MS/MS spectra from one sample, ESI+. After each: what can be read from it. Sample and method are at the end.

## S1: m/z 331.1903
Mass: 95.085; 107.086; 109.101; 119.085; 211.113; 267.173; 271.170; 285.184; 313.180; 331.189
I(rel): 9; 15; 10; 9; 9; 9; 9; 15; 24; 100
Ion formula C20H27O4+; adduct and structure open. (p = 1.00). Observed at 540 s.
Peak formulas, by exact mass: 95.085: C7H11+ | 107.086: C8H11+ | 109.101: C8H13+ | 119.085: C9H11+ | 211.113: C15H15O+ | 271.170: C18H23O2+ (loss of C2H4O2) | 285.184: C19H25O2+ (loss of CH2O2) | 313.180: C20H25O3+ (loss of H2O) | 331.189: precursor

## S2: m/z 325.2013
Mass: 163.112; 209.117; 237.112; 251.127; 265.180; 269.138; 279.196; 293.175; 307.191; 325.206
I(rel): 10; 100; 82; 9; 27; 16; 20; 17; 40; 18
Ion formula C18H29O5+; adduct and structure open. (p = 0.97). Observed at 586 s.
Peak formulas, by exact mass: 163.112: C11H15O+ | 209.117: C12H17O3+ | 237.112: C13H17O4+ (loss of C5H12O) | 251.127: C14H19O4+ (loss of C4H10O) | 265.180: C16H25O3+ (loss of C2H4O2) | 269.138: C14H21O5+ (loss of C4H8) | 279.196: C17H27O3+ (loss of CH2O2) | 293.175: C17H25O4+ (loss of CH4O) | 307.191: C18H27O4+ (loss of H2O)

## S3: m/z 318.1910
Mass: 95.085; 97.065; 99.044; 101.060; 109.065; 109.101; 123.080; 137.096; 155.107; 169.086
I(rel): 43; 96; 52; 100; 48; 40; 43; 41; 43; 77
Ion C15H28NO6+, likely [M+NH4]+ of C15H24O6; structure open. (p = 0.93). Observed at 660 s.
Peak formulas, by exact mass: 95.085: C7H11+ | 97.065: C6H9O+ | 99.044: C5H7O2+ | 101.060: C5H9O2+ | 109.065: C7H9O+ | 109.101: C8H13+ | 123.080: C8H11O+ | 137.096: C9H13O+ | 155.107: C9H15O2+ | 169.086: C9H13O3+

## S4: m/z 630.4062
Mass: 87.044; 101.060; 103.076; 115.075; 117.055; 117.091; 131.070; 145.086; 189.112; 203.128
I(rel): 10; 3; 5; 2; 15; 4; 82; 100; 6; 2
Ion C29H60NO13+, likely [M+NH4]+ of C29H56O13; structure open. (p = 0.92). Observed at 564 s.
Peak formulas, by exact mass: 87.044: C4H7O2+ | 103.076: C5H11O2+ | 117.055: C5H9O3+ | 117.091: C6H13O2+ | 131.070: C6H11O3+ | 145.086: C7H13O3+ | 189.112: C9H17O4+

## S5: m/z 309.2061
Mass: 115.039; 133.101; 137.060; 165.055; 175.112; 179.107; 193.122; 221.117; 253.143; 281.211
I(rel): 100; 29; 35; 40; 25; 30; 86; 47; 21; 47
Ion formula C18H29O4+; adduct and structure open. (p = 1.00). Observed at 616 s.
Peak formulas, by exact mass: 115.039: C5H7O3+ | 133.101: C10H13+ | 137.060: C8H9O2+ | 165.055: C9H9O3+ | 175.112: C12H15O+ | 179.107: C11H15O2+ | 193.122: C12H17O2+ | 221.117: C13H17O3+ (loss of C5H12O) | 253.143: C14H21O4+ (loss of C4H8) | 281.211: C17H29O3+ (loss of CO)

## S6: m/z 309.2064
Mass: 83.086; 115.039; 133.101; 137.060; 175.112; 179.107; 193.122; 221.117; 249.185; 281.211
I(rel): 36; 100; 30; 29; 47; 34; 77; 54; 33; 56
Ion formula C18H29O4+; adduct and structure open. (p = 1.00). Observed at 585 s.
Peak formulas, by exact mass: 83.086: C6H11+ | 115.039: C5H7O3+ | 133.101: C10H13+ | 137.060: C8H9O2+ | 175.112: C12H15O+ | 179.107: C11H15O2+ | 193.122: C12H17O2+ | 221.117: C13H17O3+ (loss of C5H12O) | 249.185: C16H25O2+ (loss of C2H4O2) | 281.211: C17H29O3+ (loss of CO)

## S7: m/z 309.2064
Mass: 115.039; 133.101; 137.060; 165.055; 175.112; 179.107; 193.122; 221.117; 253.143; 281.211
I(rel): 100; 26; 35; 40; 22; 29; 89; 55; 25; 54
Ion formula C18H29O4+; adduct and structure open. (p = 1.00). Observed at 592 s.
Peak formulas, by exact mass: 115.039: C5H7O3+ | 133.101: C10H13+ | 137.060: C8H9O2+ | 165.055: C9H9O3+ | 175.112: C12H15O+ | 179.107: C11H15O2+ | 193.122: C12H17O2+ | 221.117: C13H17O3+ (loss of C5H12O) | 253.143: C14H21O4+ (loss of C4H8) | 281.211: C17H29O3+ (loss of CO)

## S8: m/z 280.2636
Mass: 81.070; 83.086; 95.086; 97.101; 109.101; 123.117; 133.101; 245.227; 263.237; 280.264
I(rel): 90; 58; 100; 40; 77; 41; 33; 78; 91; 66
Ion formula C18H34NO+; adduct and structure open. (p = 0.99). Observed at 656 s.
Peak formulas, by exact mass: 81.070: C6H9+ | 83.086: C6H11+ | 95.086: C7H11+ | 97.101: C7H13+ | 109.101: C8H13+ | 123.117: C9H15+ | 133.101: C10H13+ | 245.227: C18H29+ (loss of H2O + NH3) | 263.237: C18H31O+ (loss of NH3) | 280.264: precursor

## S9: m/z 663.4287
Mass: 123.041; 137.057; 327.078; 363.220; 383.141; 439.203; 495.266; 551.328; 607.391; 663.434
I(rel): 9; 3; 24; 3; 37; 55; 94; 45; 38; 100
No confident match or formula. Observed at 635 s.

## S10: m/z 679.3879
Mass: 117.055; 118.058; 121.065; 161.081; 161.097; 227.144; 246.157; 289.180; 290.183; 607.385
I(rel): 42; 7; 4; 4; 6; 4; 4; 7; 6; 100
Unassigned. Observed at 552 s.

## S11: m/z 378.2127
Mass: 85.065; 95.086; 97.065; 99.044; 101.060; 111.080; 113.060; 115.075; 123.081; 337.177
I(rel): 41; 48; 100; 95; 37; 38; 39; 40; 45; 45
Ion formula C17H32NO8+; adduct and structure open. (p = 0.95). Observed at 603 s.
Peak formulas, by exact mass: 85.065: C5H9O+ | 95.086: C7H11+ | 97.065: C6H9O+ | 99.044: C5H7O2+ | 101.060: C5H9O2+ | 111.080: C7H11O+ | 113.060: C6H9O2+ | 115.075: C6H11O2+ | 123.081: C8H11O+
Structure candidates for C17H28O8 [M+NH4]+, most likely first: C(OCC(COCC1CO1)(COCC1CO1)COCC1CO1)C1CO1, p=0.25 | other, p=0.75

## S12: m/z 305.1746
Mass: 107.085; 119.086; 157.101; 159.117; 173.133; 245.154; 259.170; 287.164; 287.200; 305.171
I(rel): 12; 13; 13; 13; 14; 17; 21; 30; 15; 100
Unknown. Observed at 536 s.

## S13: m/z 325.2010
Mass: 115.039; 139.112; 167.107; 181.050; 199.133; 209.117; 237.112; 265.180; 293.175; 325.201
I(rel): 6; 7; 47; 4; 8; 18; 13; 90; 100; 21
Ion formula C18H29O5+; adduct and structure open. (p = 1.00). Observed at 573 s.
Peak formulas, by exact mass: 115.039: C5H7O3+ | 139.112: C9H15O+ | 167.107: C10H15O2+ | 181.050: C9H9O4+ | 199.133: C11H19O3+ | 209.117: C12H17O3+ | 237.112: C13H17O4+ (loss of C5H12O) | 265.180: C16H25O3+ (loss of C2H4O2) | 293.175: C17H25O4+ (loss of CH4O) | 325.201: precursor

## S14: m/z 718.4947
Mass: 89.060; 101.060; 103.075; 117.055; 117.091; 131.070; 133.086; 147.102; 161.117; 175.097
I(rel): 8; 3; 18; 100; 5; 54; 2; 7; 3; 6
Ion C34H72NO14+, likely [M+NH4]+ of C34H68O14; structure open. (p = 0.96). Observed at 549 s.
Peak formulas, by exact mass: 89.060: C4H9O2+ | 103.075: C5H11O2+ | 117.055: C5H9O3+ | 117.091: C6H13O2+ | 131.070: C6H11O3+ | 147.102: C7H15O3+ | 175.097: C8H15O4+

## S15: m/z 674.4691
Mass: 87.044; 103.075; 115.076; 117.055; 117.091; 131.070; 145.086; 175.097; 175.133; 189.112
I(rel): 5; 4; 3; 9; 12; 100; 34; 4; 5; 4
Ion C32H68NO13+, likely [M+NH4]+ of C32H64O13; structure open. (p = 0.97). Observed at 577 s.
Peak formulas, by exact mass: 87.044: C4H7O2+ | 117.055: C5H9O3+ | 117.091: C6H13O2+ | 131.070: C6H11O3+ | 145.086: C7H13O3+ | 175.133: C9H19O3+ | 189.112: C9H17O4+

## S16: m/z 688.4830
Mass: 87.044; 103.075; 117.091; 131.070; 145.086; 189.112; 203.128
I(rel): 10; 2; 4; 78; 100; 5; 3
Ion C33H70NO13+, likely [M+NH4]+ of C33H66O13; structure open. (p = 0.93). Observed at 595 s.
Peak formulas, by exact mass: 87.044: C4H7O2+ | 131.070: C6H11O3+ | 145.086: C7H13O3+ | 189.112: C9H17O4+

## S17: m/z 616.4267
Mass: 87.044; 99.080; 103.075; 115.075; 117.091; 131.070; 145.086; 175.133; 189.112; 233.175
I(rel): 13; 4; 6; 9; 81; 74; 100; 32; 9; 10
Ion C29H62NO12+, likely [M+NH4]+ of C29H58O12; structure open. (p = 0.93). Observed at 544 s.
Peak formulas, by exact mass: 87.044: C4H7O2+ | 103.075: C5H11O2+ | 115.075: C6H11O2+ | 117.091: C6H13O2+ | 131.070: C6H11O3+ | 145.086: C7H13O3+ | 175.133: C9H19O3+ | 189.112: C9H17O4+ | 233.175: C12H25O4+

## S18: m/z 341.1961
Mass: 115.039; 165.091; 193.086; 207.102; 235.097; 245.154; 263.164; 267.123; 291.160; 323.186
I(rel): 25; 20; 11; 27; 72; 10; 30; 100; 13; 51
Ion formula C18H29O6+; adduct and structure open. (p = 0.99). Observed at 562 s.
Peak formulas, by exact mass: 115.039: C5H7O3+ | 165.091: C10H13O2+ | 193.086: C11H13O3+ | 207.102: C12H15O3+ | 245.154: C16H21O2+ (loss of C2H8O4) | 263.164: C16H23O3+ (loss of C2H6O3) | 267.123: C14H19O5+ (loss of C4H10O) | 291.160: C17H23O4+ (loss of CH6O2) | 323.186: C18H27O5+ (loss of H2O)

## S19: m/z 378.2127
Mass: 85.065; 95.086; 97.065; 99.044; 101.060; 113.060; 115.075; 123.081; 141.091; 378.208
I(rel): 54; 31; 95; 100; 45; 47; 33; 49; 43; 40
Ion formula C17H32NO8+; adduct and structure open. (p = 0.95). Observed at 597 s.
Peak formulas, by exact mass: 85.065: C5H9O+ | 95.086: C7H11+ | 97.065: C6H9O+ | 99.044: C5H7O2+ | 101.060: C5H9O2+ | 113.060: C6H9O2+ | 115.075: C6H11O2+ | 123.081: C8H11O+ | 141.091: C8H13O2+
Structure candidates for C17H28O8 [M+NH4]+, most likely first: C(OCC(COCC1CO1)(COCC1CO1)COCC1CO1)C1CO1, p=0.25 | other, p=0.75

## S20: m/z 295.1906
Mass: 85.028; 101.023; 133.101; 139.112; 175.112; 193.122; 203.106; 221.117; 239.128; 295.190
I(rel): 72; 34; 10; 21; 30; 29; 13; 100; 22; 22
Ion C17H27O4+, likely [M+H]+ of C17H26O4; structure open. (p = 0.87). Observed at 577 s.
Peak formulas, by exact mass: 85.028: C4H5O2+ | 101.023: C4H5O3+ | 133.101: C10H13+ | 139.112: C9H15O+ | 175.112: C12H15O+ | 193.122: C12H17O2+ | 221.117: C13H17O3+ (loss of C4H10O) | 239.128: C13H19O4+ (loss of C4H8) | 295.190: precursor

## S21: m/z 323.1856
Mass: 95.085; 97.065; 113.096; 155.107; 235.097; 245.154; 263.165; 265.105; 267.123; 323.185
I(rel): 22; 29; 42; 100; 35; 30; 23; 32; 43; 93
Ion formula C18H27O5+; adduct and structure open. (p = 0.99). Observed at 563 s.
Peak formulas, by exact mass: 95.085: C7H11+ | 97.065: C6H9O+ | 113.096: C7H13O+ | 155.107: C9H15O2+ | 235.097: C13H15O4+ (loss of C5H12O) | 245.154: C16H21O2+ (loss of C2H6O3) | 267.123: C14H19O5+ (loss of C4H8) | 323.185: precursor

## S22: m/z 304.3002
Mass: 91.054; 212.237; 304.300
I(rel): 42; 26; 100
Ion formula C21H38N+; adduct and structure open. (p = 1.00). Observed at 611 s.
Peak formulas, by exact mass: 91.054: C7H7+ | 212.237: C14H30N+ (loss of C7H8) | 304.300: precursor

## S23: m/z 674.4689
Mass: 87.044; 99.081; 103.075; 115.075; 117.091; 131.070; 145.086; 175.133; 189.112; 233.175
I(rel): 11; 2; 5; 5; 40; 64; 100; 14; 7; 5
Ion C32H68NO13+, likely [M+NH4]+ of C32H64O13; structure open. (p = 0.94). Observed at 571 s.
Peak formulas, by exact mass: 87.044: C4H7O2+ | 103.075: C5H11O2+ | 115.075: C6H11O2+ | 117.091: C6H13O2+ | 131.070: C6H11O3+ | 145.086: C7H13O3+ | 175.133: C9H19O3+ | 189.112: C9H17O4+ | 233.175: C12H25O4+

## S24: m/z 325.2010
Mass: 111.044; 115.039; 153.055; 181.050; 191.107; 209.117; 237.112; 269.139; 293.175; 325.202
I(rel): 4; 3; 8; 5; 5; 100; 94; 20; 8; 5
Tentative composition C18H29O5+. (p = 0.84). Observed at 607 s.
Peak formulas, by exact mass: 111.044: C6H7O2+ | 153.055: C8H9O3+ | 181.050: C9H9O4+ | 191.107: C12H15O2+ | 209.117: C12H17O3+ | 237.112: C13H17O4+ (loss of C5H12O) | 269.139: C14H21O5+ (loss of C4H8) | 293.175: C17H25O4+ (loss of CH4O) | 325.202: precursor

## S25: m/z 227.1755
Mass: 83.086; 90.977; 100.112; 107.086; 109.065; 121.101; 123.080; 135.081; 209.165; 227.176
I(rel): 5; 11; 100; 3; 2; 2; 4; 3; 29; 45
Ion formula C12H23N2O2+; adduct and structure open. (p = 1.00). Observed at 539 s.
Peak formulas, by exact mass: 83.086: C6H11+ | 100.112: C6H14N+ | 209.165: C12H21N2O+ (loss of H2O) | 227.176: precursor

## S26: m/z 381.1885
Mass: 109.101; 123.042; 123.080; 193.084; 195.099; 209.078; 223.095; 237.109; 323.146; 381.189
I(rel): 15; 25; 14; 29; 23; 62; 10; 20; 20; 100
Ion C18H30NaO7+, likely [M+Na]+ of C18H30O7; structure open. (p = 0.94). Observed at 658 s.
Peak formulas, by exact mass: 109.101: C8H13+ | 123.042: C5H8NaO2+ | 123.080: C8H11O+ | 193.084: C9H14NaO3+ | 195.099: C9H16NaO3+ | 209.078: C9H14NaO4+ | 223.095: C10H16NaO4+ | 237.109: C11H18NaO4+ | 323.146: C15H24NaO6+ (loss of C3H6O) | 381.189: precursor

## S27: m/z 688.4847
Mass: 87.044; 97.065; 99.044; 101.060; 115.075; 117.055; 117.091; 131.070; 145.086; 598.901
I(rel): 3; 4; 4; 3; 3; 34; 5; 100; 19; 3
Ion C33H70NO13+, likely [M+NH4]+ of C33H66O13; structure open. (p = 0.93). Observed at 600 s.
Peak formulas, by exact mass: 117.055: C5H9O3+ | 117.091: C6H13O2+ | 131.070: C6H11O3+ | 145.086: C7H13O3+

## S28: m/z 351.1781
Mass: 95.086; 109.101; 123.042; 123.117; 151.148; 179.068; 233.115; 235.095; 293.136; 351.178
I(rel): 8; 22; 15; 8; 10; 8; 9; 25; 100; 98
Ion C17H28NaO6+, likely [M+Na]+ of C17H28O6; structure open. (p = 0.90). Observed at 661 s.
Peak formulas, by exact mass: 95.086: C7H11+ | 109.101: C8H13+ | 123.042: C5H8NaO2+ | 123.117: C9H15+ | 151.148: C11H19+ | 179.068: C8H12NaO3+ | 233.115: C12H18NaO3+ | 235.095: C11H16NaO4+ | 293.136: C14H22NaO5+ (loss of C3H6O) | 351.178: precursor

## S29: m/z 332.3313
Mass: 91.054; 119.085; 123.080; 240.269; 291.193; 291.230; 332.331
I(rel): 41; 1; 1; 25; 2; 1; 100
[M]+ of C23H42N: Benzyl-dimethyl-tetradecylammonium, CCCCCCCCCCCCCC[N+](C)(C)Cc1ccccc1, or an isomer much like it. (p = 0.97). Observed at 635 s.
Peak formulas, by exact mass: 91.054: C7H7+ | 240.269: C16H34N+ (loss of C7H8) | 332.331: precursor
Structure candidates for C23H42N [M]+, most likely first: Benzyl-dimethyl-tetradecylammonium, CCCCCCCCCCCCCC[N+](C)(C)Cc1ccccc1, p=0.97 | other, p=0.03

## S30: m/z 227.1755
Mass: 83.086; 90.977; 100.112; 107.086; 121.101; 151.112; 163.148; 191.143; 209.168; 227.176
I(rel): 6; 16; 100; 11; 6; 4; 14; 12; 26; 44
Ion formula C12H23N2O2+; adduct and structure open. (p = 1.00). Observed at 566 s.
Peak formulas, by exact mass: 83.086: C6H11+ | 100.112: C6H14N+ | 107.086: C8H11+ | 121.101: C9H13+ | 151.112: C10H15O+ (loss of C2H8N2O) | 227.176: precursor

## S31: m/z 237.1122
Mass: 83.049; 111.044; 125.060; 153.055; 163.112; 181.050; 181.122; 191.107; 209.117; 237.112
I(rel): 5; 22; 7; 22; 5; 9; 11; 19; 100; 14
Ion formula C13H17O4+; adduct and structure open. (p = 0.99). Observed at 606 s.
Peak formulas, by exact mass: 83.049: C5H7O+ | 111.044: C6H7O2+ | 125.060: C7H9O2+ | 153.055: C8H9O3+ (loss of C5H8O) | 163.112: C11H15O+ (loss of C2H2O3) | 181.050: C9H9O4+ (loss of C4H8) | 181.122: C11H17O2+ (loss of C2O2) | 191.107: C12H15O2+ (loss of CH2O2) | 209.117: C12H17O3+ (loss of CO) | 237.112: precursor

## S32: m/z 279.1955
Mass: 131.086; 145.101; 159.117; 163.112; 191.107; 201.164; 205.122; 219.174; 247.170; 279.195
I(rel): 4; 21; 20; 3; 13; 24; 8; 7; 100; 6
Ion formula C17H27O3+; adduct and structure open. (p = 1.00). Observed at 621 s.
Peak formulas, by exact mass: 145.101: C11H13+ | 159.117: C12H15+ | 191.107: C12H15O2+ (loss of C5H12O) | 201.164: C15H21+ (loss of C2H6O3) | 205.122: C13H17O2+ (loss of C4H10O) | 219.174: C15H23O+ (loss of C2H4O2) | 247.170: C16H23O2+ (loss of CH4O) | 279.195: precursor

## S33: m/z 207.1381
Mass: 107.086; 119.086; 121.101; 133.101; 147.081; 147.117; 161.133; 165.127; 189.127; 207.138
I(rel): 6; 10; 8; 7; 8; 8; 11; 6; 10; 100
Ion formula C13H19O2+; adduct and structure open. (p = 1.00). Observed at 587 s.
Peak formulas, by exact mass: 107.086: C8H11+ | 119.086: C9H11+ (loss of C4H8O2) | 121.101: C9H13+ (loss of C4H6O2) | 133.101: C10H13+ (loss of C3H6O2) | 147.081: C10H11O+ (loss of C3H8O) | 147.117: C11H15+ (loss of C2H4O2) | 161.133: C12H17+ (loss of CH2O2) | 165.127: C11H17O+ (loss of C2H2O) | 189.127: C13H17O+ (loss of H2O) | 207.138: precursor

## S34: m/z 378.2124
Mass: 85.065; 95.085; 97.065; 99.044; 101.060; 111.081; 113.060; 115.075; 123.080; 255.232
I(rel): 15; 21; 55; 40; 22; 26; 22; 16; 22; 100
Ion C17H32NO8+, likely [M+NH4]+ of C17H28O8; structure open. (p = 0.86). Observed at 665 s.
Peak formulas, by exact mass: 85.065: C5H9O+ | 95.085: C7H11+ | 97.065: C6H9O+ | 99.044: C5H7O2+ | 101.060: C5H9O2+ | 111.081: C7H11O+ | 113.060: C6H9O2+ | 115.075: C6H11O2+ | 123.080: C8H11O+
Structure candidates for C17H28O8 [M+NH4]+, most likely first: C(OCC(COCC1CO1)(COCC1CO1)COCC1CO1)C1CO1, p=0.18 | other, p=0.82

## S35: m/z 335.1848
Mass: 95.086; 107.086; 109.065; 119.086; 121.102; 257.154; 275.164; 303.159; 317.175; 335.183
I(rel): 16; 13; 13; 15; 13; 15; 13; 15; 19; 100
Unknown. Observed at 536 s.

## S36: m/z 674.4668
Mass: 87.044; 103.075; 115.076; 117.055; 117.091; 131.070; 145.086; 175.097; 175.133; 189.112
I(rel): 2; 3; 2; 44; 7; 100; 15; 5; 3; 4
Ion C32H68NO13+, likely [M+NH4]+ of C32H64O13; structure open. (p = 0.97). Observed at 579 s.
Peak formulas, by exact mass: 117.055: C5H9O3+ | 117.091: C6H13O2+ | 131.070: C6H11O3+ | 145.086: C7H13O3+ | 175.097: C8H15O4+

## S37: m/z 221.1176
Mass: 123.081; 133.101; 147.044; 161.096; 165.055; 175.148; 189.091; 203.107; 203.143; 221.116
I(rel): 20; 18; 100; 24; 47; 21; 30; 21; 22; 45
Ion formula C13H17O3+; adduct and structure open. (p = 1.00). Observed at 603 s.
Peak formulas, by exact mass: 123.081: C8H11O+ (loss of C5H6O2) | 133.101: C10H13+ (loss of C3H4O3) | 147.044: C9H7O2+ (loss of C4H10O) | 161.096: C11H13O+ (loss of C2H4O2) | 165.055: C9H9O3+ (loss of C4H8) | 189.091: C12H13O2+ (loss of CH4O) | 203.107: C13H15O2+ (loss of H2O) | 221.116: precursor

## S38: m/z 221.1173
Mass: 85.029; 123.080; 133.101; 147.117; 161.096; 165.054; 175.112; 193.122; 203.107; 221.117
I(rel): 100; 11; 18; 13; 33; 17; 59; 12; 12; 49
Ion formula C13H17O3+; adduct and structure open. (p = 1.00). Observed at 618 s.
Peak formulas, by exact mass: 85.029: C4H5O2+ | 123.080: C8H11O+ (loss of C5H6O2) | 133.101: C10H13+ (loss of C3H4O3) | 147.117: C11H15+ (loss of C2H2O3) | 161.096: C11H13O+ (loss of C2H4O2) | 165.054: C9H9O3+ (loss of C4H8) | 175.112: C12H15O+ (loss of CH2O2) | 193.122: C12H17O2+ (loss of CO) | 203.107: C13H15O2+ (loss of H2O) | 221.117: precursor

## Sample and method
Source given for the study: environmental samples
MS platform: Q Exactive
Extract: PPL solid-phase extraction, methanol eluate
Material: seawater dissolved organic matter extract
Setting: dark incubation experiment
Project: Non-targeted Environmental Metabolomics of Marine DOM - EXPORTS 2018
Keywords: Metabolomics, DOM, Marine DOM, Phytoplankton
